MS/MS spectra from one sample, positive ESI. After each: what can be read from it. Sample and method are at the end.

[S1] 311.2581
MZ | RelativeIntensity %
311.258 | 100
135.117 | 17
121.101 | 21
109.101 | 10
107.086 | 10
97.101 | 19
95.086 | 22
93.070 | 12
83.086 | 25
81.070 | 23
Ion formula C19H35O3+; adduct and structure open. Confidence 1.00. RT = 8.9 min.
Peak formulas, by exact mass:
  81.070 C6H9+
  83.086 C6H11+
  93.070 C7H9+
  95.086 C7H11+
  97.101 C7H13+
  107.086 C8H11+
  109.101 C8H13+
  135.117 C10H15+
  311.258 C19H35O3+ precursor

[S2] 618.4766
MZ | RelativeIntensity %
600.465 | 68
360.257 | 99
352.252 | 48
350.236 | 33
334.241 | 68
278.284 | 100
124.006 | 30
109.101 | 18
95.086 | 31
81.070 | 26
Ion C34H68NO6S+, likely [M+H]+ of C34H67NO6S; structure open. Confidence 0.96. RT = 9.0 min.
Peak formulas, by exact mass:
  81.070 C6H9+
  95.086 C7H11+
  109.101 C8H13+
  124.006 C2H6NO3S+
  278.284 C19H36N+
  334.241 C17H36NO3S+
  350.236 C17H36NO4S+
  352.252 C17H38NO4S+
  360.257 C19H38NO3S+
  600.465 C34H66NO5S+ loss of H2O
Chance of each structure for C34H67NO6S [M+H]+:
  CC(C)CCCCCCCCCCCC=CC(O)C(CS(=O)(=O)O)NC(=O)C(O)CCCCCCCCCCC(C)C (in silico) (13%)
  CCCCCCCCCCCCCCC=CC(O)C(CS(=O)(=O)O)NC(=O)C(O)CCCCCCCCCCCCC (6%)
  Flavocristamide A, CC(C)CCCCCCCCCC=CC(O)C(CS(=O)(=O)O)NC(=O)CC(O)CCCCCCCCCCCC(C)C (5%)
  none of these (76%)

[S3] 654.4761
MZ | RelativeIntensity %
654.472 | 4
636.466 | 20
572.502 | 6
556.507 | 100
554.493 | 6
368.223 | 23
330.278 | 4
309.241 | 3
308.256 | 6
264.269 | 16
Not annotated. RT = 9.0 min

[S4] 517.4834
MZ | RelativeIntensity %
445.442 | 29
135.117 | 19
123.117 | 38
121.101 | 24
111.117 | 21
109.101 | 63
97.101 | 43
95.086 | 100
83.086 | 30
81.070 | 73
Ion C31H65O5+, likely [M+H]+ of C31H64O5; structure open. Confidence 0.97. RT = 9.0 min.
Peak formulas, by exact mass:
  81.070 C6H9+
  83.086 C6H11+
  95.086 C7H11+
  97.101 C7H13+
  109.101 C8H13+
  111.117 C8H15+
  135.117 C10H15+
  445.442 C31H57O+ loss of H8O4

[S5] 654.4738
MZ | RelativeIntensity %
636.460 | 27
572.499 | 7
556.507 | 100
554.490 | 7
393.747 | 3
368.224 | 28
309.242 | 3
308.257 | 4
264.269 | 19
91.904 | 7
Unassigned. RT = 9.1 min

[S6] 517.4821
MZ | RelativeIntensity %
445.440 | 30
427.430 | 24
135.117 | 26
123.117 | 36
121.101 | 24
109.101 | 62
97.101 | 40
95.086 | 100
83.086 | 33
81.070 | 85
Ion C31H65O5+, likely [M+H]+ of C31H64O5; structure open. Confidence 0.97. RT = 9.1 min.
Peak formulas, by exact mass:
  81.070 C6H9+
  83.086 C6H11+
  95.086 C7H11+
  97.101 C7H13+
  109.101 C8H13+
  135.117 C10H15+
  427.430 C31H55+ loss of H10O5
  445.440 C31H57O+ loss of H8O4

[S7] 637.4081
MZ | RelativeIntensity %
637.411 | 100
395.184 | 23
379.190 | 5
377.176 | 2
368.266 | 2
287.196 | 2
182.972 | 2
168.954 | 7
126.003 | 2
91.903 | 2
No annotation. RT = 9.1 min

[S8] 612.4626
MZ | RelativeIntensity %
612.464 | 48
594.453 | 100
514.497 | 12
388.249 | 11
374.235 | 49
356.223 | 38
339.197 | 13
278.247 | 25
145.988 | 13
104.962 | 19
Ion C33H67NNaO5S+, likely [M+Na]+ of C33H67NO5S; structure open. This ion alone may not settle the call. Confidence 0.91. RT = 9.1 min.
Peak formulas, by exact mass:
  104.962 H2NaO3S+
  145.988 C2H5NNaO3S+
  278.247 C16H33NNaO+
  339.197 C17H32NaO3S+
  356.223 C17H35NNaO3S+
  374.235 C17H37NNaO4S+
  388.249 C18H39NNaO4S+
  514.497 C33H65NNaO+ loss of H2O4S
  594.453 C33H65NNaO4S+ loss of H2O
  612.464 C33H67NNaO5S+ precursor

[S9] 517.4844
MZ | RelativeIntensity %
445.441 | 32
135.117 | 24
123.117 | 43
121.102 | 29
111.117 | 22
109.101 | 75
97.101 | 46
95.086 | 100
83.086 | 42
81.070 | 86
Ion C31H65O5+, likely [M+H]+ of C31H64O5; structure open. Confidence 0.97. RT = 9.2 min.
Peak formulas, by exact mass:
  81.070 C6H9+
  83.086 C6H11+
  95.086 C7H11+
  97.101 C7H13+
  109.101 C8H13+
  111.117 C8H15+
  135.117 C10H15+
  445.441 C31H57O+ loss of H8O4

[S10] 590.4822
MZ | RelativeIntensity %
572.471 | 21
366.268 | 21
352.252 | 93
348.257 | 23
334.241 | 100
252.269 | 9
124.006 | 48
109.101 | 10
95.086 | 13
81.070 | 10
Level 3: C33H67NO5S | [M+H]+ | CCCCCCCCCCCCCCCC(O)C(CS(=O)(=O)O)NC(=O)CCCCCCCCCCCCCC or isomer Branching and double-bond position are not determined by this spectrum. RT = 9.2 min.
Peak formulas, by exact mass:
  81.070 C6H9+
  95.086 C7H11+
  109.101 C8H13+
  124.006 C2H6NO3S+
  252.269 C17H34N+
  334.241 C17H36NO3S+
  348.257 C18H38NO3S+
  352.252 C17H38NO4S+
  366.268 C18H40NO4S+
  572.471 C33H66NO4S+ loss of H2O

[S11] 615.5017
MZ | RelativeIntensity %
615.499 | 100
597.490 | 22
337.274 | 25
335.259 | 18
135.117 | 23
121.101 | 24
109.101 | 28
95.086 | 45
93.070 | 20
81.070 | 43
Ion C39H67O5+, likely [M+H]+ of C39H66O5; structure open. Confidence 0.95. RT = 9.3 min.
Peak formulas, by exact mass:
  81.070 C6H9+
  93.070 C7H9+
  95.086 C7H11+
  109.101 C8H13+
  135.117 C10H15+
  335.259 C21H35O3+
  337.274 C21H37O3+
  597.490 C39H65O4+ loss of H2O
  615.499 C39H67O5+ precursor

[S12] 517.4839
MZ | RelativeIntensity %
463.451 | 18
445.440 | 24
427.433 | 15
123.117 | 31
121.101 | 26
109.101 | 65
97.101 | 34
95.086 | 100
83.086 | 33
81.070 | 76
Ion C31H65O5+, likely [M+H]+ of C31H64O5; structure open. Class: Fatty Acyls. Confidence 0.97. RT = 9.3 min.
Peak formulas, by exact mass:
  81.070 C6H9+
  83.086 C6H11+
  95.086 C7H11+
  97.101 C7H13+
  109.101 C8H13+
  445.440 C31H57O+ loss of H8O4
  463.451 C31H59O2+ loss of 3 H2O

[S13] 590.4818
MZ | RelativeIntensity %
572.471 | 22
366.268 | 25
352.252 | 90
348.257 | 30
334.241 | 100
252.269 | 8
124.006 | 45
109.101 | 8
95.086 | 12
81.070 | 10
C33H67NO5S, [M+H]+: C(CCCCCCCCCCCCCC)C(O)C(CS(=O)(=O)O)NC(=O)CCCCCCCCCCCCCC or an isomer (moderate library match). Chain, branch and double-bond positions are not determined. RT = 9.3 min.
Peak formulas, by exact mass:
  81.070 C6H9+
  95.086 C7H11+
  109.101 C8H13+
  124.006 C2H6NO3S+
  252.269 C17H34N+
  334.241 C17H36NO3S+
  348.257 C18H38NO3S+
  352.252 C17H38NO4S+
  366.268 C18H40NO4S+
  572.471 C33H66NO4S+ loss of H2O

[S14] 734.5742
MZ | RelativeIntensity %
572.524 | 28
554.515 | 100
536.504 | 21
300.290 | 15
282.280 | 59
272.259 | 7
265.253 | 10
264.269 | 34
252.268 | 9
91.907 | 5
Ion C40H80NO10+, likely [M+H]+ of C40H79NO10; structure open. Class: Sphingolipids. Confidence 0.98. RT = 9.3 min.
Peak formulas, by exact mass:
  252.268 C17H34N+
  264.269 C18H34N+
  265.253 C18H33O+
  272.259 C16H34NO2+
  282.280 C18H36NO+
  300.290 C18H38NO2+
  536.504 C34H66NO3+
  554.515 C34H68NO4+
  572.524 C34H70NO5+

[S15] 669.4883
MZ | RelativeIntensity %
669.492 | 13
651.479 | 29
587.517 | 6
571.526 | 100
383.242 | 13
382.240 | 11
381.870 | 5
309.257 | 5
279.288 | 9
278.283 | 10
Unassigned. RT = 9.3 min

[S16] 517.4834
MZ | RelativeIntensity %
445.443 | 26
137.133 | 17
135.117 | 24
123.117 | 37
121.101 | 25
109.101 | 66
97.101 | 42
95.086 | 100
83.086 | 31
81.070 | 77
Ion C31H65O5+, likely [M+H]+ of C31H64O5; structure open. Class: Fatty Acyls. Confidence 0.97. RT = 9.4 min.
Peak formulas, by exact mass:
  81.070 C6H9+
  83.086 C6H11+
  95.086 C7H11+
  97.101 C7H13+
  109.101 C8H13+
  135.117 C10H15+
  137.133 C10H17+

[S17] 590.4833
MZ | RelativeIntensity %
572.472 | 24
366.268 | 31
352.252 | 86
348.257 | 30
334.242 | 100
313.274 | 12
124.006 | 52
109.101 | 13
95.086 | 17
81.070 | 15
[M+H]+ of C33H67NO5S; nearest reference CCCCCCCCCCCCCCCC(O)C(CS(=O)(=O)O)NC(=O)CCCCCCCCCCCCCC, or a close isomer. The spectrum does not place double bonds or branches. RT = 9.4 min.
Peak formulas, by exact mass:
  81.070 C6H9+
  95.086 C7H11+
  109.101 C8H13+
  124.006 C2H6NO3S+
  334.242 C17H36NO3S+
  348.257 C18H38NO3S+
  352.252 C17H38NO4S+
  366.268 C18H40NO4S+
  572.472 C33H66NO4S+ loss of H2O

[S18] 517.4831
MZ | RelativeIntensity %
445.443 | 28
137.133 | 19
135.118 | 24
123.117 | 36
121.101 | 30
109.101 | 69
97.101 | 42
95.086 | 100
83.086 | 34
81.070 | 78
Ion C31H65O5+, likely [M+H]+ of C31H64O5; structure open. Confidence 0.97. RT = 9.5 min.
Peak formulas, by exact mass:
  81.070 C6H9+
  83.086 C6H11+
  95.086 C7H11+
  97.101 C7H13+
  109.101 C8H13+
  135.118 C10H15+
  137.133 C10H17+

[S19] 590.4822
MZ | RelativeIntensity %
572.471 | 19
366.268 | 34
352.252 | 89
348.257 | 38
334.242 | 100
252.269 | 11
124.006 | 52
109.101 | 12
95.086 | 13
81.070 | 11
[M+H]+ of C33H67NO5S; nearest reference CCCCCCCCCCCCCCCC(O)C(CS(=O)(=O)O)NC(=O)CCCCCCCCCCCCCC, or a close isomer. Chain, branch and double-bond positions are not determined. RT = 9.5 min.
Peak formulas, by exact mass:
  81.070 C6H9+
  95.086 C7H11+
  109.101 C8H13+
  124.006 C2H6NO3S+
  252.269 C17H34N+
  334.242 C17H36NO3S+
  348.257 C18H38NO3S+
  352.252 C17H38NO4S+
  366.268 C18H40NO4S+
  572.471 C33H66NO4S+ loss of H2O

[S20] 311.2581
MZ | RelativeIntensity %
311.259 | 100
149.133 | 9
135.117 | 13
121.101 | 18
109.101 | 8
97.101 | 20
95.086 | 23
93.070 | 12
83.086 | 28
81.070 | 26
Ion formula C19H35O3+; adduct and structure open. Confidence 1.00. RT = 9.5 min.
Peak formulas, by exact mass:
  81.070 C6H9+
  83.086 C6H11+
  93.070 C7H9+
  95.086 C7H11+
  97.101 C7H13+
  109.101 C8H13+
  135.117 C10H15+
  149.133 C11H17+
  311.259 C19H35O3+ precursor

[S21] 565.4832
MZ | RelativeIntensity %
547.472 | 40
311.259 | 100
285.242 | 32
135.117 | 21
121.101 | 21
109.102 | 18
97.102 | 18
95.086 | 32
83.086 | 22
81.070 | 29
Ion formula C35H65O5+; adduct and structure open. Class: Glycerolipids. Confidence 0.97. RT = 9.5 min.
Peak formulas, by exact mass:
  81.070 C6H9+
  83.086 C6H11+
  95.086 C7H11+
  97.102 C7H13+
  109.102 C8H13+
  135.117 C10H15+
  285.242 C17H33O3+
  311.259 C19H35O3+
  547.472 C35H63O4+ loss of H2O

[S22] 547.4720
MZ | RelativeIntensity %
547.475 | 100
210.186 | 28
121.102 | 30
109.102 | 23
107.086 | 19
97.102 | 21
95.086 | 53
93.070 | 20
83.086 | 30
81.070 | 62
Ion formula C35H63O4+; adduct and structure open. Confidence 0.99. RT = 9.6 min.
Peak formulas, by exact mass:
  81.070 C6H9+
  83.086 C6H11+
  93.070 C7H9+
  95.086 C7H11+
  97.102 C7H13+
  107.086 C8H11+
  109.102 C8H13+
  547.475 C35H63O4+ precursor

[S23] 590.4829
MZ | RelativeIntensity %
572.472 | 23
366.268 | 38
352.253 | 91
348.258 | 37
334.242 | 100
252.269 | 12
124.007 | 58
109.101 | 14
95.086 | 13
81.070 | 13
Level 3: C33H67NO5S | [M+H]+ | CCCCCCCCCCCCCCCC(O)C(CS(=O)(=O)O)NC(=O)CCCCCCCCCCCCCC or isomer Branching and double-bond position are not determined by this spectrum. RT = 9.6 min.
Peak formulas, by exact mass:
  81.070 C6H9+
  95.086 C7H11+
  109.101 C8H13+
  124.007 C2H6NO3S+
  252.269 C17H34N+
  334.242 C17H36NO3S+
  348.258 C18H38NO3S+
  352.253 C17H38NO4S+
  366.268 C18H40NO4S+
  572.472 C33H66NO4S+ loss of H2O

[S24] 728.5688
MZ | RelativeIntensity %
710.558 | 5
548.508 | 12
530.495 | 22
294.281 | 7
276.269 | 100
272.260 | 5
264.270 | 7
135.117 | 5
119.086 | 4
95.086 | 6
Lipid HexCer 35:2;O3 (C41H77NO9, [M+H]+); chains and positions are not fixed. Confidence 0.91. RT = 9.6 min.
Peak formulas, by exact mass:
  95.086 C7H11+
  135.117 C10H15+
  264.270 C18H34N+
  272.260 C16H34NO2+
  276.269 C19H34N+
  530.495 C35H64NO2+
  710.558 C41H76NO8+ loss of H2O

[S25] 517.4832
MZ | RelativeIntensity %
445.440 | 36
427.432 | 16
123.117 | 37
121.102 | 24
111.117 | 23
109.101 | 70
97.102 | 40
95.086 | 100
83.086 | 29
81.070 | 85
Ion C31H65O5+, likely [M+H]+ of C31H64O5; structure open. Confidence 0.96. RT = 9.6 min.
Peak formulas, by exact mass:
  81.070 C6H9+
  83.086 C6H11+
  95.086 C7H11+
  97.102 C7H13+
  109.101 C8H13+
  111.117 C8H15+
  427.432 C31H55+ loss of H10O5
  445.440 C31H57O+ loss of H8O4

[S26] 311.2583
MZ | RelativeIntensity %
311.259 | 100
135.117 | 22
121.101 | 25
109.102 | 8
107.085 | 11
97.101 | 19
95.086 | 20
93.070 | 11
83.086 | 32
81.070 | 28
Ion formula C19H35O3+; adduct and structure open. Class: Glycerolipids. Confidence 1.00. RT = 9.6 min.
Peak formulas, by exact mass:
  81.070 C6H9+
  83.086 C6H11+
  93.070 C7H9+
  95.086 C7H11+
  97.101 C7H13+
  107.085 C8H11+
  109.102 C8H13+
  135.117 C10H15+
  311.259 C19H35O3+ precursor

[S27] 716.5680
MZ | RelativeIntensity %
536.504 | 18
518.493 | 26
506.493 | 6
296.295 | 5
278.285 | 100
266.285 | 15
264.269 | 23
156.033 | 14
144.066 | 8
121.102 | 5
Ion C40H78NO9+, likely [M+H]+ of C40H77NO9; structure open. Confidence 0.99. RT = 9.6 min.
Peak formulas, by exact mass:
  144.066 C6H10NO3+
  264.269 C18H34N+
  266.285 C18H36N+
  278.285 C19H36N+
  296.295 C19H38NO+
  506.493 C33H64NO2+
  518.493 C34H64NO2+
  536.504 C34H66NO3+

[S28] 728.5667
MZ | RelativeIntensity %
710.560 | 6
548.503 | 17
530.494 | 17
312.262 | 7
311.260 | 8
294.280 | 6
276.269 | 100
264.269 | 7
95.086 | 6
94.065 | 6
Lipid HexCer 35:2;O3 (C41H77NO9, [M+H]+); chains and positions are not fixed. Confidence 0.90. RT = 9.6 min.
Peak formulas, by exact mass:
  94.065 C6H8N+
  95.086 C7H11+
  264.269 C18H34N+
  276.269 C19H34N+
  294.280 C19H36NO+
  530.494 C35H64NO2+
  548.503 C35H66NO3+
  710.560 C41H76NO8+ loss of H2O

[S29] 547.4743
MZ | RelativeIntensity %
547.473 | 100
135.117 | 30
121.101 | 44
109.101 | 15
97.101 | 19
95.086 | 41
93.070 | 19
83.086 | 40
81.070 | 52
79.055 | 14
Ion C35H63O4+, likely [M+H-H2O]+ of C35H64O5; structure open. Confidence 0.91. RT = 9.6 min.
Peak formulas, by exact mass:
  79.055 C6H7+
  81.070 C6H9+
  83.086 C6H11+
  93.070 C7H9+
  95.086 C7H11+
  97.101 C7H13+
  109.101 C8H13+
  135.117 C10H15+
  547.473 C35H63O4+ precursor

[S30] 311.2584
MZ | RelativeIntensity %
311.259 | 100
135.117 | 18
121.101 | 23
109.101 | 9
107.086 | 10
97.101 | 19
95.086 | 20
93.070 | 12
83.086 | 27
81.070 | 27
Ion formula C19H35O3+; adduct and structure open. Confidence 1.00. RT = 9.7 min.
Peak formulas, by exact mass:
  81.070 C6H9+
  83.086 C6H11+
  93.070 C7H9+
  95.086 C7H11+
  97.101 C7H13+
  107.086 C8H11+
  109.101 C8H13+
  135.117 C10H15+
  311.259 C19H35O3+ precursor

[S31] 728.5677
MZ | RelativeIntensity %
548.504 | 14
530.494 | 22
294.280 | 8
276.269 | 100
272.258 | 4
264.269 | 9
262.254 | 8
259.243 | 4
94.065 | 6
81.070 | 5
Lipid HexCer 35:2;O3 (C41H77NO9, [M+H]+); chains and positions are not fixed. Confidence 0.92. RT = 9.7 min.
Peak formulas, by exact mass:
  81.070 C6H9+
  94.065 C6H8N+
  259.243 C19H31+
  262.254 C18H32N+
  264.269 C18H34N+
  272.258 C16H34NO2+
  276.269 C19H34N+
  294.280 C19H36NO+
  530.494 C35H64NO2+
  548.504 C35H66NO3+

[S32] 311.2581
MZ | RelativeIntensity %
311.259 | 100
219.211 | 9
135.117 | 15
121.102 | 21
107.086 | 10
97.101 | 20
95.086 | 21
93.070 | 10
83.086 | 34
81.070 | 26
Ion formula C19H35O3+; adduct and structure open. Confidence 1.00. RT = 9.8 min.
Peak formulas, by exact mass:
  81.070 C6H9+
  83.086 C6H11+
  93.070 C7H9+
  95.086 C7H11+
  97.101 C7H13+
  107.086 C8H11+
  135.117 C10H15+
  219.211 C16H27+ loss of C3H8O3
  311.259 C19H35O3+ precursor

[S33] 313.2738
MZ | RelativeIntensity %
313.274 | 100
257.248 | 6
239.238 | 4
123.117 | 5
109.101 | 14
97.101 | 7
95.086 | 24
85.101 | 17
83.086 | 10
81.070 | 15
Ion formula C19H37O3+; adduct and structure open. May be an in-source fragment. Confidence 1.00. RT = 9.8 min.
Peak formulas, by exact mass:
  81.070 C6H9+
  83.086 C6H11+
  85.101 C6H13+
  95.086 C7H11+
  97.101 C7H13+
  109.101 C8H13+
  239.238 C16H31O+ loss of C3H6O2
  257.248 C16H33O2+ loss of C3H4O
  313.274 C19H37O3+ precursor

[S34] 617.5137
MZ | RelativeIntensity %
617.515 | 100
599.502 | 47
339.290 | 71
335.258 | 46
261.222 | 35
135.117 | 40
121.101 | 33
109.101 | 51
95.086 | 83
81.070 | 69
Tentative composition C39H69O5+. Confidence 0.70. RT = 9.9 min.
Peak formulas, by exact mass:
  81.070 C6H9+
  95.086 C7H11+
  109.101 C8H13+
  135.117 C10H15+
  261.222 C18H29O+
  335.258 C21H35O3+
  339.290 C21H39O3+
  599.502 C39H67O4+ loss of H2O
  617.515 C39H69O5+ precursor

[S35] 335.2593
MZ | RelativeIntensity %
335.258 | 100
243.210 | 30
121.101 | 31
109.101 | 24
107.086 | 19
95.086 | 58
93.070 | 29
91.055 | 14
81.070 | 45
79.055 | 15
Ion formula C21H35O3+; adduct and structure open. Confidence 1.00. RT = 9.9 min.
Peak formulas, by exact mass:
  79.055 C6H7+
  81.070 C6H9+
  91.055 C7H7+
  93.070 C7H9+
  95.086 C7H11+
  107.086 C8H11+
  109.101 C8H13+
  243.210 C18H27+ loss of C3H8O3
  335.258 C21H35O3+ precursor

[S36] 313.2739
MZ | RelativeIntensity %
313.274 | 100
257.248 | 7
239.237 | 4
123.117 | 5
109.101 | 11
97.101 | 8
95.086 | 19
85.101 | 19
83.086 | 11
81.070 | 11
Ion formula C19H37O3+; adduct and structure open. Class: Glycerolipids. May be an in-source fragment. Confidence 1.00. RT = 10.0 min.
Peak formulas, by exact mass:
  81.070 C6H9+
  83.086 C6H11+
  85.101 C6H13+
  95.086 C7H11+
  97.101 C7H13+
  109.101 C8H13+
  239.237 C16H31O+ loss of C3H6O2
  257.248 C16H33O2+ loss of C3H4O
  313.274 C19H37O3+ precursor

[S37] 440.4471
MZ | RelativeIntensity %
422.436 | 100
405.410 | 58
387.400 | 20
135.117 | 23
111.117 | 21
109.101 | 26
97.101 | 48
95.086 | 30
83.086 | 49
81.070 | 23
Ion C28H58NO2+, likely [M+H]+ of C28H57NO2; structure open. Confidence 0.85. RT = 10.0 min.
Peak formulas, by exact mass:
  81.070 C6H9+
  83.086 C6H11+
  95.086 C7H11+
  97.101 C7H13+
  109.101 C8H13+
  111.117 C8H15+
  135.117 C10H15+
  387.400 C28H51+ loss of 2 H2O + NH3
  405.410 C28H53O+ loss of H2O + NH3
  422.436 C28H56NO+ loss of H2O

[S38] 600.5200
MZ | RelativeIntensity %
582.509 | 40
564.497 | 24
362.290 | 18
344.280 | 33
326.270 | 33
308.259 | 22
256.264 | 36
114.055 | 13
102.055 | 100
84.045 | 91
Ion C35H70NO6+, likely [M+H]+ of C35H69NO6; structure open. Confidence 0.99. RT = 10.0 min.
Peak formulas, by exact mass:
  84.045 C4H6NO+
  102.055 C4H8NO2+
  114.055 C5H8NO2+
  256.264 C16H34NO+
  308.259 C19H34NO2+
  326.270 C19H36NO3+
  344.280 C19H38NO4+
  362.290 C19H40NO5+
  564.497 C35H66NO4+ loss of 2 H2O
  582.509 C35H68NO5+ loss of H2O

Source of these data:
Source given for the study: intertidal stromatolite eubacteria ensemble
MS platform: Q Exactive
Preparation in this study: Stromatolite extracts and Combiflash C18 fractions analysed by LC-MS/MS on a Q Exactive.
Run details: setting: intertidal pool
Data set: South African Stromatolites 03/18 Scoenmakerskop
